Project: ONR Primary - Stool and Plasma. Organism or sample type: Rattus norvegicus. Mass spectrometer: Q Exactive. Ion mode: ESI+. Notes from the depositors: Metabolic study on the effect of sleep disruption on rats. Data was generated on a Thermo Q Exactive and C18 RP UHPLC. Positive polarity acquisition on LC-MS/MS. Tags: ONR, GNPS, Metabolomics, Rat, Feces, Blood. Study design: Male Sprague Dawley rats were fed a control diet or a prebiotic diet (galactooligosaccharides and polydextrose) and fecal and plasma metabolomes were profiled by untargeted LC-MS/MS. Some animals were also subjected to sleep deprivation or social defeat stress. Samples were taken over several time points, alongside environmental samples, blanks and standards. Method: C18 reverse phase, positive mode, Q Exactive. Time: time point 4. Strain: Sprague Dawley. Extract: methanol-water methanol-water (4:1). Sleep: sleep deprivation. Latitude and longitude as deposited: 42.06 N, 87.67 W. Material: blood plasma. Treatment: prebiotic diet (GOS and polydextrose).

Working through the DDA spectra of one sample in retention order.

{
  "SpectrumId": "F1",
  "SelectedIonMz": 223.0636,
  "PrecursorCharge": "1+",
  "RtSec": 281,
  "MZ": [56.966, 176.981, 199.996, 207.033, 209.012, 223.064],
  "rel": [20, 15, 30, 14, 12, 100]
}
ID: Unassigned.

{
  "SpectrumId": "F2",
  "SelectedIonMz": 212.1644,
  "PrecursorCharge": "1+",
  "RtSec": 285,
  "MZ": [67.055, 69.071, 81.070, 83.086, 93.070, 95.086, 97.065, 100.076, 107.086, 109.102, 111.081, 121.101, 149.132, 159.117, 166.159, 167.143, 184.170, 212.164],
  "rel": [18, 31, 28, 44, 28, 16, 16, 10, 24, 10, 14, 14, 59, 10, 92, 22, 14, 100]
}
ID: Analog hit: Dodecanedioic acid | O=C(O)CCCCCCCCCCC(=O)O | [M+H-H2O]+ | delta -0.9840 | +HN -O. 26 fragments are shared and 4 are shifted. That gives C12H22NO2+. Treat the relationship as a lead only.
Peak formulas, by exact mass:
- 67.055: C5H7+
- 69.071: C5H9+
- 81.070: C6H9+
- 83.086: C6H11+
- 93.070: C7H9+
- 95.086: C7H11+
- 97.065: C6H9O+
- 107.086: C8H11+
- 109.102: C8H13+
- 111.081: C7H11O+
- 121.101: C9H13+
- 149.132: C11H17+
- 159.117: C12H15+
- 166.159: C11H20N+
- 167.143: C11H19O+
- 212.164: C12H22NO2+ precursor

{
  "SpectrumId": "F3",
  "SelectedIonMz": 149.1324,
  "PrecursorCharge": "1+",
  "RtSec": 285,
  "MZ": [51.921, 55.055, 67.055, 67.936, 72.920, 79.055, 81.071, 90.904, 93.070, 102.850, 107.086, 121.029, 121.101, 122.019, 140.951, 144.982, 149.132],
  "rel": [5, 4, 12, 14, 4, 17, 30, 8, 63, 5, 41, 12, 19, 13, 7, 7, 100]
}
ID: The ion is C11H17+. Possibly formed in the source. Confidence 1.00.
Peak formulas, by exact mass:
- 55.055: C4H7+
- 67.055: C5H7+
- 79.055: C6H7+
- 81.071: C6H9+
- 93.070: C7H9+
- 107.086: C8H11+
- 121.101: C9H13+
- 149.132: C11H17+ precursor

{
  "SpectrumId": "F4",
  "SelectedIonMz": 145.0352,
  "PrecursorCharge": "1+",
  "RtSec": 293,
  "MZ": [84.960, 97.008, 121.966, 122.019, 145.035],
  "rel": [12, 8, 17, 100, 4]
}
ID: No annotation.

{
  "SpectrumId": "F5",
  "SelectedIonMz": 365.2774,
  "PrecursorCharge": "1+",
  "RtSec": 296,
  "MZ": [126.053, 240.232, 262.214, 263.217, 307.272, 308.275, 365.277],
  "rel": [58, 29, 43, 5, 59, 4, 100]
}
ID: [M+Na]+ of C19H38N2O3: Lauramidopropyl betaine, CCCCCCCCCCCC(=O)NCCC[N+](C)(C)CC(=O)[O-], or an isomer much like it. Likely class: Carboxylic acids and derivatives. Confidence 0.93.
Chance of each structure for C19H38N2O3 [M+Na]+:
- Lauramidopropyl betaine, CCCCCCCCCCCC(=O)NCCC[N+](C)(C)CC(=O)[O-]: 0.93
- other: 0.07
Peak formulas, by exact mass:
- 126.053: C4H9NNaO2+
- 240.232: C15H30NO+
- 262.214: C15H29NNaO+
- 307.272: C17H36N2NaO+
- 365.277: C19H38N2NaO3+ precursor

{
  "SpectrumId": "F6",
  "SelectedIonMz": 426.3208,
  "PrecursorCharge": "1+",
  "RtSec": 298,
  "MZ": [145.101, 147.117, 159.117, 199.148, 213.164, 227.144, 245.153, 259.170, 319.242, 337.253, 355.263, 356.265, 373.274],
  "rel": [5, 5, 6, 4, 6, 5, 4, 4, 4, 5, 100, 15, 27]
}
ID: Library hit: cholic acid; C24H40O5; [M+NH4]+; CC(CCC(=O)O)C1CCC2C3C(O)CC4CC(O)CCC4(C)C3CC(O)C12C. Isomers are not excluded.
Peak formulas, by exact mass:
- 145.101: C11H13+
- 147.117: C11H15+
- 159.117: C12H15+
- 199.148: C15H19+
- 213.164: C16H21+
- 227.144: C16H19O+
- 337.253: C24H33O+
- 355.263: C24H35O2+
- 373.274: C24H37O3+

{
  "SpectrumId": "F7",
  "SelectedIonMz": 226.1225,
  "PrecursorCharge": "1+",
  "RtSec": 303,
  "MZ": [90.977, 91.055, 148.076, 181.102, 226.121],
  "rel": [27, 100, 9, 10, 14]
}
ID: The ion is C15H16NO+. Confidence 1.00.
Peak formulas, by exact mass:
- 91.055: C7H7+
- 148.076: C9H10NO+
- 181.102: C14H13+
- 226.121: C15H16NO+ precursor

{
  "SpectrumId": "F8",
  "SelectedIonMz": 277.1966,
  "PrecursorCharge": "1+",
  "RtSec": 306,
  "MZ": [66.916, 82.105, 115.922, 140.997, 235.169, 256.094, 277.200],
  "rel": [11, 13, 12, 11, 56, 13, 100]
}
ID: Unknown.

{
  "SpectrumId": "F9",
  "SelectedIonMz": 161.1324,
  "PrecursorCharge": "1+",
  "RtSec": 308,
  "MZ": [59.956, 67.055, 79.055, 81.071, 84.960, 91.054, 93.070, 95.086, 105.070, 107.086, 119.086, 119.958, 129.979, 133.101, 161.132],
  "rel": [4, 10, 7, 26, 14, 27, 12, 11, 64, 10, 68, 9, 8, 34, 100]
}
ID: The ion is C12H17+. Confidence 0.99.
Peak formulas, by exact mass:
- 67.055: C5H7+
- 79.055: C6H7+
- 81.071: C6H9+
- 91.054: C7H7+
- 93.070: C7H9+
- 95.086: C7H11+
- 105.070: C8H9+
- 107.086: C8H11+
- 119.086: C9H11+
- 133.101: C10H13+
- 161.132: C12H17+ precursor

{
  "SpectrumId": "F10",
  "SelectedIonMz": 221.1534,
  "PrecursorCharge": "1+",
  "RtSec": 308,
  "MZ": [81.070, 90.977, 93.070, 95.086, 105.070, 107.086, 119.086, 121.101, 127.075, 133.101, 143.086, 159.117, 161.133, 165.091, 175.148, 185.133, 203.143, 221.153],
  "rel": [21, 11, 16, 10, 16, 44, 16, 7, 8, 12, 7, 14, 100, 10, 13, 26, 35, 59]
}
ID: C14H21O2+; most likely C14H20O2 as [M+H]+. No structure assigned. Confidence 0.85.
Peak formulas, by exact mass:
- 81.070: C6H9+
- 93.070: C7H9+
- 95.086: C7H11+
- 105.070: C8H9+
- 107.086: C8H11+
- 119.086: C9H11+
- 121.101: C9H13+
- 127.075: C7H11O2+
- 133.101: C10H13+
- 143.086: C11H11+
- 159.117: C12H15+
- 161.133: C12H17+
- 165.091: C10H13O2+
- 175.148: C13H19+
- 185.133: C14H17+
- 203.143: C14H19O+
- 221.153: C14H21O2+ precursor

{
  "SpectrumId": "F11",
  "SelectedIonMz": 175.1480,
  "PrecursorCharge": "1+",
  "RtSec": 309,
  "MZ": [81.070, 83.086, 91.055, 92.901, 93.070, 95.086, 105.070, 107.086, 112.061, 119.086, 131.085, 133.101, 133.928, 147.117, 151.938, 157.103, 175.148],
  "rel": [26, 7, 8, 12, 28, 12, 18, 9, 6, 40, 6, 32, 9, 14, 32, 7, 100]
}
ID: The ion is C13H19+. Confidence 1.00.
Peak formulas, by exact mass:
- 81.070: C6H9+
- 83.086: C6H11+
- 91.055: C7H7+
- 93.070: C7H9+
- 95.086: C7H11+
- 105.070: C8H9+
- 107.086: C8H11+
- 119.086: C9H11+
- 131.085: C10H11+
- 133.101: C10H13+
- 147.117: C11H15+
- 175.148: C13H19+ precursor

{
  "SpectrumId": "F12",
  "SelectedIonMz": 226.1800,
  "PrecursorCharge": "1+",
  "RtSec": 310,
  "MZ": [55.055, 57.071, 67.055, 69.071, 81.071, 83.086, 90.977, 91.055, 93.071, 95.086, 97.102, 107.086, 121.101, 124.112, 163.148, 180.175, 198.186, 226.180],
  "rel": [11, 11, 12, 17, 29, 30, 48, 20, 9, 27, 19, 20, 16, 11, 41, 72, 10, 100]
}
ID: The ion is C13H24NO2+. Confidence 1.00.
Peak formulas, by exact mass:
- 55.055: C4H7+
- 57.071: C4H9+
- 67.055: C5H7+
- 69.071: C5H9+
- 81.071: C6H9+
- 83.086: C6H11+
- 91.055: C7H7+
- 93.071: C7H9+
- 95.086: C7H11+
- 97.102: C7H13+
- 107.086: C8H11+
- 121.101: C9H13+
- 124.112: C8H14N+
- 163.148: C12H19+
- 180.175: C12H22N+
- 198.186: C12H24NO+
- 226.180: C13H24NO2+ precursor
